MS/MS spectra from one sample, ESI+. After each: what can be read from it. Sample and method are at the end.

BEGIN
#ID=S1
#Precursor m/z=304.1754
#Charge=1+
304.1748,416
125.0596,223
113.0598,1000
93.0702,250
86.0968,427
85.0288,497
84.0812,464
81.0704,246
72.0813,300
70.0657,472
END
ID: Lipid: CAR 7:1;O2 (C14H25NO6, [M+H]+). tR 2.0 min.
Assigned peaks: 70.0657 C4H8N+; 72.0813 C4H10N+; 81.0704 C6H9+; 84.0812 C5H10N+; 85.0288 C4H5O2+; 86.0968 C5H12N+; 93.0702 C7H9+; 113.0598 C6H9O2+; 125.0596 C7H9O2+; 304.1748 precursor

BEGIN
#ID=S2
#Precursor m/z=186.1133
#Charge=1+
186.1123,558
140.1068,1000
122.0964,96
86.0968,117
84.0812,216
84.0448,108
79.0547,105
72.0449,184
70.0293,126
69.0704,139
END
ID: Composition C9H16NO3+; not identified further. Confidence 1.00. tR 2.3 min.
Assigned peaks: 69.0704 C5H9+; 70.0293 C3H4NO+; 72.0449 C3H6NO+; 79.0547 C6H7+; 84.0448 C4H6NO+; 84.0812 C5H10N+; 86.0968 C5H12N+; 122.0964 C8H12N+; 140.1068 C8H14NO+; 186.1123 precursor

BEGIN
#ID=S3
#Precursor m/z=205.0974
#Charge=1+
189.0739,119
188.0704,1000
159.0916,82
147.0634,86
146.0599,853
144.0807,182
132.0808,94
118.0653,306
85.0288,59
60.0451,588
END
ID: C11H12N2O2, [M+H]+: Tryptophan or an isomer (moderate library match). NC(Cc1c[nH]c2ccccc12)C(=O)O Alternative with the same formula: O=C(O)CNCc1c[nH]c2ccccc12. (Indoles and derivatives). tR 1.5 min.
Assigned peaks: 118.0653 C8H8N+; 132.0808 C9H10N+; 144.0807 C10H10N+; 146.0599 C9H8NO+; 159.0916 C10H11N2+; 188.0704 C11H10NO2+

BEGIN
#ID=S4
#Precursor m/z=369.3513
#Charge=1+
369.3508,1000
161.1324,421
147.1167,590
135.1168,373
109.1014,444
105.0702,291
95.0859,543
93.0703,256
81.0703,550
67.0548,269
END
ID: Formula only (level 4): ion C27H45+; adduct uncertain. tR 0.6 min.
Assigned peaks: 67.0548 C5H7+; 81.0703 C6H9+; 93.0703 C7H9+; 95.0859 C7H11+; 105.0702 C8H9+; 109.1014 C8H13+; 135.1168 C10H15+; 147.1167 C11H15+; 161.1324 C12H17+; 369.3508 precursor

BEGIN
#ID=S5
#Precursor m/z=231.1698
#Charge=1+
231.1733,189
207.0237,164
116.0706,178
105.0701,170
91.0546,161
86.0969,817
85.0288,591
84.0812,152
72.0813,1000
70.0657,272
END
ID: Likely formula C11H22N2O3 ([M+H]+, ion C11H23N2O3+). Likely class: Carboxylic acids and derivatives. Confidence 0.91. tR 1.4 min.
Assigned peaks: 70.0657 C4H8N+; 72.0813 C4H10N+; 84.0812 C5H10N+; 85.0288 C4H5O2+; 86.0969 C5H12N+; 91.0546 C7H7+; 105.0701 C8H9+; 116.0706 C5H10NO2+; 231.1733 precursor

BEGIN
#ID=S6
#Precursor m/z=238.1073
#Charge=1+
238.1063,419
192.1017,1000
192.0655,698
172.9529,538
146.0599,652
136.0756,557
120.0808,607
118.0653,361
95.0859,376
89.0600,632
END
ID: Likely formula C12H15NO4 ([M+H]+, ion C12H16NO4+). Confidence 0.82. tR 0.7 min.
Assigned peaks: 89.0600 C4H9O2+; 95.0859 C7H11+; 118.0653 C8H8N+; 120.0808 C8H10N+; 136.0756 C8H10NO+; 146.0599 C9H8NO+; 192.0655 C10H10NO3+; 192.1017 C11H14NO2+; 238.1063 precursor

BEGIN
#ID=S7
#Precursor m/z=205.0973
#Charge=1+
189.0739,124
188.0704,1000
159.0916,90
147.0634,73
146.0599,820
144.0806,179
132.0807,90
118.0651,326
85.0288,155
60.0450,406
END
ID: [M+H]+ of C11H12N2O2. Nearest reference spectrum Tryptophan, NC(Cc1c[nH]c2ccccc12)C(=O)O; the fit is partial, so an isomer is as likely. Alternative with the same formula: O=C(O)CNCc1c[nH]c2ccccc12. tR 0.8 min.
Assigned peaks: 118.0651 C8H8N+; 132.0807 C9H10N+; 144.0806 C10H10N+; 146.0599 C9H8NO+; 159.0916 C10H11N2+; 188.0704 C11H10NO2+

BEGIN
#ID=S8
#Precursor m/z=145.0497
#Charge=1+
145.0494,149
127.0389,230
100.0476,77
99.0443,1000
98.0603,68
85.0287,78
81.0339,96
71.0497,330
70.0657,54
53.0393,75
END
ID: Composition C6H9O4+; not identified further. Confidence 1.00. tR 0.9 min.
Assigned peaks: 53.0393 C4H5+; 71.0497 C4H7O+; 81.0339 C5H5O+; 85.0287 C4H5O2+; 99.0443 C5H7O2+; 127.0389 C6H7O3+; 145.0494 precursor

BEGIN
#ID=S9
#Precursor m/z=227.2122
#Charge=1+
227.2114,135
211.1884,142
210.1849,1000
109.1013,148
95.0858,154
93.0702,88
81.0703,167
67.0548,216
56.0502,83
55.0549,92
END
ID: Composition C13H27N2O+; not identified further. Confidence 0.95. tR 2.5 min.
Assigned peaks: 55.0549 C4H7+; 56.0502 C3H6N+; 67.0548 C5H7+; 81.0703 C6H9+; 93.0702 C7H9+; 95.0858 C7H11+; 109.1013 C8H13+; 210.1849 C13H24NO+; 227.2114 precursor

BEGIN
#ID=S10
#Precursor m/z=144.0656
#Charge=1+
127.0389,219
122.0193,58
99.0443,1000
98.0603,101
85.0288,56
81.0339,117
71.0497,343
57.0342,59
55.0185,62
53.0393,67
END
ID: Composition C6H10NO3+; not identified further. Confidence 1.00. tR 1.7 min.
Candidates for C6H6O3 [M+NH4]+, with the chance of each: 3-hydroxy-5-methylfuran-2-carbaldehyde, Cc1cc(O)c(C=O)o1, p=0.08; 2-methyl-5-methylenefuran-3,4-dione, C=C1OC(C)C(=O)C1=O, p=0.07; not listed, p=0.85
Assigned peaks: 53.0393 C4H5+; 55.0185 C3H3O+; 57.0342 C3H5O+; 71.0497 C4H7O+; 81.0339 C5H5O+; 85.0288 C4H5O2+; 99.0443 C5H7O2+; 127.0389 C6H7O3+

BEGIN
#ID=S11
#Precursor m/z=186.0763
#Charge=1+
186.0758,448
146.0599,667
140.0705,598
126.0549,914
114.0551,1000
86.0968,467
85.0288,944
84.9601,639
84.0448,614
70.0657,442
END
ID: Composition C8H12NO4+; not identified further. Confidence 0.92. tR 0.6 min.
Assigned peaks: 70.0657 C4H8N+; 84.0448 C4H6NO+; 85.0288 C4H5O2+; 86.0968 C5H12N+; 114.0551 C5H8NO2+; 126.0549 C6H8NO2+; 140.0705 C7H10NO2+; 186.0758 precursor

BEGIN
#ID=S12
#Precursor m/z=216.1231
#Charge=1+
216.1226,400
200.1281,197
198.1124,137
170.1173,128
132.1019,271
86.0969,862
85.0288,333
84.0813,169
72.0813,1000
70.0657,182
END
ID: Likely formula C10H17NO4 ([M+H]+, ion C10H18NO4+). Confidence 0.96. tR 0.6 min.
Candidates for C10H17NO4 [M+H]+, with the chance of each: 4-methyl-2-(4-oxobutanoylamino)pentanoic acid, CC(C)CC(NC(=O)CCC=O)C(=O)O, p=0.11; not listed, p=0.89
Assigned peaks: 70.0657 C4H8N+; 72.0813 C4H10N+; 84.0813 C5H10N+; 85.0288 C4H5O2+; 86.0969 C5H12N+; 132.1019 C6H14NO2+; 170.1173 C9H16NO2+; 198.1124 C10H16NO3+; 216.1226 precursor

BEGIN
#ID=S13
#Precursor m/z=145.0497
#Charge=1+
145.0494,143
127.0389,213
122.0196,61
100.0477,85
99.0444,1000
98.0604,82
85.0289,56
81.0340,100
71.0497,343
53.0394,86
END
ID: Composition C6H9O4+; not identified further. Confidence 1.00. tR 1.6 min.
Assigned peaks: 53.0394 C4H5+; 71.0497 C4H7O+; 81.0340 C5H5O+; 85.0289 C4H5O2+; 99.0444 C5H7O2+; 127.0389 C6H7O3+; 145.0494 precursor

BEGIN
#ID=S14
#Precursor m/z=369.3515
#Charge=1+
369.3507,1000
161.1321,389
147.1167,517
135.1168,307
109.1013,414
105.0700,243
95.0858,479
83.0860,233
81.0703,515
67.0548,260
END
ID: The ion is best explained as C27H45+. tR 0.9 min.
Assigned peaks: 67.0548 C5H7+; 81.0703 C6H9+; 83.0860 C6H11+; 95.0858 C7H11+; 105.0700 C8H9+; 109.1013 C8H13+; 135.1168 C10H15+; 147.1167 C11H15+; 161.1321 C12H17+; 369.3507 precursor

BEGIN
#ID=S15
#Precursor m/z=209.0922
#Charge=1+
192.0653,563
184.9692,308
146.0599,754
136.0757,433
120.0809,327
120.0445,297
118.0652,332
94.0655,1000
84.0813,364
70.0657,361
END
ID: C10H12N2O3, seen as [M+H]+; assigned to Kynurenine, Nc1ccccc1C(=O)CC(N)C(=O)O. Confidence 1.00. tR 0.5 min.
Candidates for C10H12N2O3 [M+H]+, with the chance of each: Kynurenine, Nc1ccccc1C(=O)CC(N)C(=O)O, p=1.00; not listed, p=0.00
Assigned peaks: 70.0657 C4H8N+; 84.0813 C5H10N+; 94.0655 C6H8N+ (piece *c1ccccc1N); 118.0652 C8H8N+; 120.0445 C7H6NO+ (piece *C(=O)c1ccccc1N); 120.0809 C8H10N+; 136.0757 C8H10NO+ (piece *CC(=O)c1ccccc1N); 146.0599 C9H8NO+; 192.0653 C10H10NO3+

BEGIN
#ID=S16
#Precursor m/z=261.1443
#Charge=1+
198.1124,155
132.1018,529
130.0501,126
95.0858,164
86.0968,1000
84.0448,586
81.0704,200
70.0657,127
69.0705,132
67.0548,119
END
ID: Likely formula C11H20N2O5 ([M+H]+, ion C11H21N2O5+). Likely class: Carboxylic acids and derivatives. Confidence 0.98. tR 1.4 min.
Candidates for C11H20N2O5 [M+H]+, with the chance of each: gamma-Glutamylleucine, CC(C)CC(NC(=O)CCC(N)C(=O)O)C(=O)O, p=0.25; gamma-Glu-Ile, CCC(C)C(NC(=O)CCC(N)C(=O)O)C(=O)O, p=0.22; 2-[[(4S)-4-amino-4-carboxybutanoyl]amino]hexanoic acid, CCCCC(NC(=O)CCC(N)C(=O)O)C(=O)O, p=0.10; not listed, p=0.43
Assigned peaks: 67.0548 C5H7+; 69.0705 C5H9+; 70.0657 C4H8N+; 81.0704 C6H9+; 84.0448 C4H6NO+; 86.0968 C5H12N+; 95.0858 C7H11+; 130.0501 C5H8NO3+; 132.1018 C6H14NO2+; 198.1124 C10H16NO3+

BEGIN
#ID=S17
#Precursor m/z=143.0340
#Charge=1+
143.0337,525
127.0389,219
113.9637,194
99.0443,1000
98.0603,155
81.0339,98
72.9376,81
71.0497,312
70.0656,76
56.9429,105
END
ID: Composition C6H7O4+; not identified further. Confidence 0.98. tR 1.1 min.
Assigned peaks: 71.0497 C4H7O+; 81.0339 C5H5O+; 99.0443 C5H7O2+; 143.0337 precursor

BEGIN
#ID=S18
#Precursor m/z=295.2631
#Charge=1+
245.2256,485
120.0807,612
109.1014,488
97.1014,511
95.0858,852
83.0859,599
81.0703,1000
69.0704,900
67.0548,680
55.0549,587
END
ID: Unassigned. tR 1.6 min.

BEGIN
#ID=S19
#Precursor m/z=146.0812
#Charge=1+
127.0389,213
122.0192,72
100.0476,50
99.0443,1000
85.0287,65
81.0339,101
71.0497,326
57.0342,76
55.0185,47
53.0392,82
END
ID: Composition C6H12NO3+; not identified further. Confidence 0.94. tR 2.0 min.
Assigned peaks: 53.0392 C4H5+; 55.0185 C3H3O+; 57.0342 C3H5O+; 71.0497 C4H7O+; 81.0339 C5H5O+; 85.0287 C4H5O2+; 99.0443 C5H7O2+

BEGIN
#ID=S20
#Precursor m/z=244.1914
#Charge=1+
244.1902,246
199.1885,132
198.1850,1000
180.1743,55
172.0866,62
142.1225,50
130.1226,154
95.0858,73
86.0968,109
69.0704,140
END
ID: Likely formula C13H25NO3 ([M+H]+, ion C13H26NO3+). Likely class: Carboxylic acids and derivatives. Confidence 0.95. tR 2.4 min.
Assigned peaks: 69.0704 C5H9+; 86.0968 C5H12N+; 95.0858 C7H11+; 130.1226 C7H16NO+; 142.1225 C8H16NO+; 180.1743 C12H22N+; 198.1850 C12H24NO+; 244.1902 precursor

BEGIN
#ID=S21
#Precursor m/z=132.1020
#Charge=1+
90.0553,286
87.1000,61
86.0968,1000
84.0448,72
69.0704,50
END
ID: Likely formula C6H13NO2 ([M+H]+, ion C6H14NO2+). Likely class: Carboxylic acids and derivatives. Confidence 1.00. tR 0.8 min.
Candidates for C6H13NO2 [M+H]+, with the chance of each: Leucine, CC(C)CC(N)C(=O)O, p=0.24; Isoleucine, CCC(C)C(N)C(=O)O, p=0.05; not listed, p=0.71
Assigned peaks: 69.0704 C5H9+; 84.0448 C4H6NO+; 86.0968 C5H12N+; 90.0553 C3H8NO2+

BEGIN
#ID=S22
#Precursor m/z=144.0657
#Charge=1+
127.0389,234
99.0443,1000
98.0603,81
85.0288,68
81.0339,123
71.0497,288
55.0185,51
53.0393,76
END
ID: Composition C6H10NO3+; not identified further. Confidence 1.00. tR 1.0 min.
Candidates for C6H6O3 [M+NH4]+, with the chance of each: 3-hydroxy-5-methylfuran-2-carbaldehyde, Cc1cc(O)c(C=O)o1, p=0.08; 2-methyl-5-methylenefuran-3,4-dione, C=C1OC(C)C(=O)C1=O, p=0.07; not listed, p=0.85
Assigned peaks: 53.0393 C4H5+; 55.0185 C3H3O+; 71.0497 C4H7O+; 81.0339 C5H5O+; 85.0288 C4H5O2+; 99.0443 C5H7O2+; 127.0389 C6H7O3+

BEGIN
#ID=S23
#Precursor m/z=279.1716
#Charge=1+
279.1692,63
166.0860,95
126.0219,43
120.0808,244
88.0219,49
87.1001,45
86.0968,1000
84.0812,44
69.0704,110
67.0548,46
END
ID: C15H22N2O3, [M+H]+: H-Leu-Phe-OH or an isomer (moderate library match). c1ccccc1CC(NC(=O)C(N)CC(C)C)C(=O)O. tR 2.3 min.
Assigned peaks: 69.0704 C5H9+; 84.0812 C5H10N+; 86.0968 C5H12N+; 120.0808 C8H10N+; 166.0860 C9H12NO2+; 279.1692 precursor

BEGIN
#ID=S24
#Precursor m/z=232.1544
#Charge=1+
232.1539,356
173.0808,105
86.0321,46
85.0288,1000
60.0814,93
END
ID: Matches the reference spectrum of CAR 4:0: C11H21NO4, ion [M+H]+. tR 0.8 min.
Assigned peaks: 60.0814 C3H10N+; 85.0288 C4H5O2+; 173.0808 C8H13O4+; 232.1539 precursor

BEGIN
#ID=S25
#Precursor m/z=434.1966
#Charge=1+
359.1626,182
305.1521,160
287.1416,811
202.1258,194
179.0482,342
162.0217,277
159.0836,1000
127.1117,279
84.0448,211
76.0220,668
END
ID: Likely formula C18H31N3O7S ([M+H]+, ion C18H32N3O7S+). Likely class: Carboxylic acids and derivatives. Confidence 0.97. tR 2.4 min.
Candidates for C18H31N3O7S [M+H]+, with the chance of each: CCCCCC(=O)CCSCC(NC(=O)CCC(N)C(=O)O)C(=O)NCC(=O)O (in silico), p=0.21; not listed, p=0.79
Assigned peaks: 76.0220 C2H6NS+; 84.0448 C4H6NO+; 127.1117 C8H15O+; 159.0836 C8H15OS+; 202.1258 C10H20NOS+; 287.1416 C13H23N2O3S+; 305.1521 C13H25N2O4S+; 359.1626 C16H27N2O5S+

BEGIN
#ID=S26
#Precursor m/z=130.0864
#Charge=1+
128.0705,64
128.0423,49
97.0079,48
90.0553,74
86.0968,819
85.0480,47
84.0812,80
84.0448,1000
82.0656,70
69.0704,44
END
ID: Composition C6H12NO2+; not identified further. Confidence 0.99. tR 1.0 min.
Assigned peaks: 69.0704 C5H9+; 82.0656 C5H8N+; 84.0448 C4H6NO+; 84.0812 C5H10N+; 86.0968 C5H12N+; 90.0553 C3H8NO2+

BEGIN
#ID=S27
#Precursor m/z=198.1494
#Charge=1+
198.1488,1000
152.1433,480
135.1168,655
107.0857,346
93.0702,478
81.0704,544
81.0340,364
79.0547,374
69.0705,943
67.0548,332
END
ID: Composition C11H20NO2+; not identified further. Confidence 0.96. tR 2.5 min.
Assigned peaks: 67.0548 C5H7+; 69.0705 C5H9+; 79.0547 C6H7+; 81.0340 C5H5O+; 81.0704 C6H9+; 93.0702 C7H9+; 107.0857 C8H11+; 135.1168 C10H15+; 152.1433 C10H18N+; 198.1488 precursor

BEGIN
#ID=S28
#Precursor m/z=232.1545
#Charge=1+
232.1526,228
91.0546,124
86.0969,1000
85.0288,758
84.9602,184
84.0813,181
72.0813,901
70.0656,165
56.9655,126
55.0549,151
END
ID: [M+H]+ of CAR 4:0, C11H21NO4 (rule-based lipid annotation). tR 1.4 min.
Assigned peaks: 55.0549 C4H7+; 70.0656 C4H8N+; 72.0813 C4H10N+; 84.0813 C5H10N+; 85.0288 C4H5O2+; 86.0969 C5H12N+; 91.0546 C7H7+; 232.1526 precursor

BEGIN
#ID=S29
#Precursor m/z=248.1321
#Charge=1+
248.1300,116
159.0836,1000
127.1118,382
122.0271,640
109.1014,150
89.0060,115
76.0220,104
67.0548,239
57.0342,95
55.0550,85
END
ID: Likely formula C11H21NO3S ([M+H]+, ion C11H22NO3S+). Likely class: Carboxylic acids and derivatives. Confidence 0.98. tR 2.4 min.
Candidates for C11H21NO3S [M+H]+, with the chance of each: CCCCCC(=O)CCSCC(N)C(=O)O (in silico), p=0.16; not listed, p=0.84
Assigned peaks: 55.0550 C4H7+; 57.0342 C3H5O+; 67.0548 C5H7+; 76.0220 C2H6NS+; 89.0060 C3H5OS+; 109.1014 C8H13+; 122.0271 C3H8NO2S+; 127.1118 C8H15O+; 159.0836 C8H15OS+; 248.1300 precursor

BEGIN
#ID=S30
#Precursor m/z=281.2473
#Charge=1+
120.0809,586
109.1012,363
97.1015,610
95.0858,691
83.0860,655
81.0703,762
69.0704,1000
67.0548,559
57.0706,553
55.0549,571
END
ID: Not annotated. tR 1.2 min.

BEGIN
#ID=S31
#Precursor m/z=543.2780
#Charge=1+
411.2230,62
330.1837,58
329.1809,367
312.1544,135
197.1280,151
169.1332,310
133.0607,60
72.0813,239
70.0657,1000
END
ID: Likely formula C23H38N6O9 ([M+H]+, ion C23H39N6O9+). Confidence 0.99. tR 1.8 min.
Candidates for C23H38N6O9 [M+H]+, with the chance of each: CC(C)C(N)C(=O)NC(CC(=O)O)C(=O)N1CCCC1C(=O)NC(C(=O)NC(CC(N)=O)C(=O)O)C(C)C (in silico), p=0.20; not listed, p=0.80
Assigned peaks: 70.0657 C4H8N+; 72.0813 C4H10N+; 133.0607 C4H9N2O3+; 169.1332 C9H17N2O+; 197.1280 C10H17N2O2+; 411.2230 C19H31N4O6+

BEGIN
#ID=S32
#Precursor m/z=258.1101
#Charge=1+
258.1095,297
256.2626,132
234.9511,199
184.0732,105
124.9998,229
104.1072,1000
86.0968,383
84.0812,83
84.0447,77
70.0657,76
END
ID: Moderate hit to Glycero-3-phosphocholine, OCC(O)COP(=O)([O-])OCC[N+](C)(C)C; C8H20NO6P as [M+H]+. The formula is firmer than the structure. Class: Lipids and lipid-like molecules / Glycerophospholipids. tR 0.8 min.
Assigned peaks: 86.0968 C5H12N+; 104.1072 C5H14NO+; 124.9998 C2H6O4P+; 184.0732 C5H15NO4P+; 258.1095 precursor

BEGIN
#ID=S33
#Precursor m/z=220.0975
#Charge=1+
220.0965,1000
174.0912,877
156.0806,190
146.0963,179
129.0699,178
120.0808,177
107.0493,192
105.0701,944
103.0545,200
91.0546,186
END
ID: Composition C12H14NO3+; not identified further. Likely class: Carboxylic acids and derivatives. Confidence 0.99. tR 2.3 min.
Assigned peaks: 91.0546 C7H7+; 103.0545 C8H7+; 105.0701 C8H9+; 107.0493 C7H7O+; 120.0808 C8H10N+; 129.0699 C10H9+; 146.0963 C10H12N+; 156.0806 C11H10N+; 174.0912 C11H12NO+; 220.0965 precursor

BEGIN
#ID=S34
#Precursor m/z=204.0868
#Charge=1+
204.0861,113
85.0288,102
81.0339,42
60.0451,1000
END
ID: Composition C8H14NO5+; not identified further. This ion alone may not settle the call. Confidence 0.90. tR 1.9 min.
Assigned peaks: 60.0451 C2H6NO+; 81.0339 C5H5O+; 85.0288 C4H5O2+; 204.0861 precursor

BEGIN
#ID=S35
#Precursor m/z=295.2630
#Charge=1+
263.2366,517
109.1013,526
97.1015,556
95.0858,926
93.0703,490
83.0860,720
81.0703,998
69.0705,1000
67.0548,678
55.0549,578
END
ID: FA 18:1;O methyl ester, C19H36O3, [M+H-H2O]+ (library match). The places of the oxygens and of any double bond are not determined. tR 1.1 min.
Assigned peaks: 55.0549 C4H7+; 67.0548 C5H7+; 69.0705 C5H9+; 81.0703 C6H9+; 83.0860 C6H11+; 93.0703 C7H9+; 95.0858 C7H11+; 97.1015 C7H13+; 109.1013 C8H13+; 263.2366 C18H31O+

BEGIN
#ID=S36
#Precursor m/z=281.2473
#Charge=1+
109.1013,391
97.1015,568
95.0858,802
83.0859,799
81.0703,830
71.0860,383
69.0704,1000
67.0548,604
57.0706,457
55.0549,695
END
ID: Precursor ion composition C18H33O2+; no structure assigned. tR 1.8 min.
Assigned peaks: 55.0549 C4H7+; 57.0706 C4H9+; 67.0548 C5H7+; 69.0704 C5H9+; 71.0860 C5H11+; 81.0703 C6H9+; 83.0859 C6H11+; 95.0858 C7H11+; 97.1015 C7H13+; 109.1013 C8H13+

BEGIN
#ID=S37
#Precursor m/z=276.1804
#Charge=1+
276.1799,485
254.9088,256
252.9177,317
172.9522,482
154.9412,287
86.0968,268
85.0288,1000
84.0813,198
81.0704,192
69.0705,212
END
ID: [M+H]+ of CAR 6:0;O, C13H25NO5 (rule-based lipid annotation). tR 1.2 min.
Assigned peaks: 69.0705 C5H9+; 81.0704 C6H9+; 84.0813 C5H10N+; 85.0288 C4H5O2+; 86.0968 C5H12N+; 276.1799 precursor

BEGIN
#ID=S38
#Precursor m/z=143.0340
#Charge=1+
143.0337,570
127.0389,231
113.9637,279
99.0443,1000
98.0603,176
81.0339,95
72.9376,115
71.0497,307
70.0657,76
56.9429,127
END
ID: Composition C6H7O4+; not identified further. Confidence 0.98. tR 1.7 min.
Assigned peaks: 71.0497 C4H7O+; 81.0339 C5H5O+; 99.0443 C5H7O2+; 143.0337 precursor

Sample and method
Organism: Mus musculus
Acquired on: Q Exactive Plus
Preparation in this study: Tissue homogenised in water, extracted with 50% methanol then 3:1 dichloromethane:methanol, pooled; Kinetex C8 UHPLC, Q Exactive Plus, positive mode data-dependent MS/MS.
Treatment: infected, benznidazole
Strain: C3H/HeJ
Health: acute Chagas disease
Method: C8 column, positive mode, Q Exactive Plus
Material: oesophagus
Time: 17 days after infection
Data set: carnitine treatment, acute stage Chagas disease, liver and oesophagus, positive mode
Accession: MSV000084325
